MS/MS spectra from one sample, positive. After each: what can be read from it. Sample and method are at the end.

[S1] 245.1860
86.0959, 100 = C5H12N+ | 161.0597, 8 | 179.8497, 7 | 185.0956, 15 | 190.0040, 6
-> C12H25N2O3+; most likely C12H24N2O3 as [M+H]+. No structure assigned. tR 8.0 min.
Structure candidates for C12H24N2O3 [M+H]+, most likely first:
  Leucylleucine, CC(C)CC(N)C(=O)NC(CC(C)C)C(=O)O (30%)
  H-Leu-Ile-OH, CCC(C)C(NC(=O)C(N)CC(C)C)C(=O)O (3%)
  something else (67%)

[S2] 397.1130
81.0330, 10 = C5H5O+ | 85.0280, 17 = C4H5O2+ | 87.0073, 5 = C3H3O3+ | 97.0284, 8 = C5H5O2+ | 99.0436, 6 = C5H7O2+ | 103.0538, 23 = C8H7+ | 109.0280, 15 = C6H5O2+ | 127.0385, 15 = C6H7O3+ | 131.0487, 100 = C9H7O+ | 149.0593, 93 = C9H9O2+ | 159.0296, 8 | 161.0592, 9 = C10H9O2+ | 173.0602, 4
-> C18H21O10+; most likely C18H20O10 as [M+H]+. No structure assigned. tR 8.1 min.
Structure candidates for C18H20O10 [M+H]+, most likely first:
  O=C(O)CC(=O)OCC1OC(OC(=O)C=Cc2ccccc2)C(O)C(O)C1O (in silico) (17%)
  something else (83%)

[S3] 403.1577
86.0960, 24 = C5H12N+ | 175.1113, 14 | 177.1242, 5 | 187.1436, 50 | 227.0522, 24 | 317.1569, 41 | 324.1969, 6 | 341.1557, 16 | 359.1677, 100 | 385.1477, 9 | 403.1574, 51 = C21H25FN2O3P+ precursor
-> Formula C21H24FN2O3P ([M+H]+), rings plus double bonds: 11. No structure assigned. tR 8.2 min.

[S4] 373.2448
84.0441, 7 = C4H6NO+ | 86.0960, 100 = C5H12N+ | 129.0654, 20 = C5H9N2O2+ | 132.1014, 10 = C6H14NO2+ | 137.0591, 13 = C8H9O2+ | 143.1175, 8 = C7H15N2O+ | 147.0438, 5 = C9H7O2+ | 157.1331, 60 = C8H17N2O+ | 169.1333, 6 = C9H17N2O+ | 173.0594, 7 = C11H9O2+ | 185.1279, 11 = C9H17N2O2+ | 189.1228, 10 = C8H17N2O3+ | 196.1440, 59 = C10H18N3O+ | 197.1281, 25 = C10H17N2O2+ | 199.1805, 8 = C11H23N2O+ | 201.0543, 77 = C12H9O3+ | 214.1546, 12 = C10H20N3O2+ | 224.1392, 4 = C11H18N3O2+ | 233.0581, 8 | 237.0913, 5 | 242.1494, 5 = C11H20N3O3+ | 253.0865, 5 | 265.0859, 18 | 281.0822, 4 | 292.0728, 4 | 293.0802, 9 | 307.0973, 10 | 310.0833, 6
-> C17H33N4O5+; most likely C17H32N4O5 as [M+H]+. No structure assigned. tR 8.2 min.

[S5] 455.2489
83.0850, 6 = C6H11+ | 85.0279, 79 = C4H5O2+ | 95.9555, 4 | 99.0433, 5 = C5H7O2+ | 111.0438, 10 = C6H7O2+ | 111.1163, 100 = C8H15+ | 127.0388, 9 = C6H7O3+ | 129.0540, 28 = C6H9O3+ | 129.1269, 100 = C8H17O+ | 147.0642, 6 = C6H11O4+ | 184.9612, 6 | 207.0658, 5 | 247.0404, 12 | 293.0451, 66 | 307.0497, 5
-> C20H39O11+; most likely C20H38O11 as [M+H]+. No structure assigned. tR 8.3 min.

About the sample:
Organism: Sorghum bicolor
Mass spectrometer: Orbitrap Fusion
Method: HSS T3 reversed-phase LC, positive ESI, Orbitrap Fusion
Material: root
Strain: accession PI29
Study: Sorghum Root Metabolomics
Tags: Sorghum, root, plant
Repository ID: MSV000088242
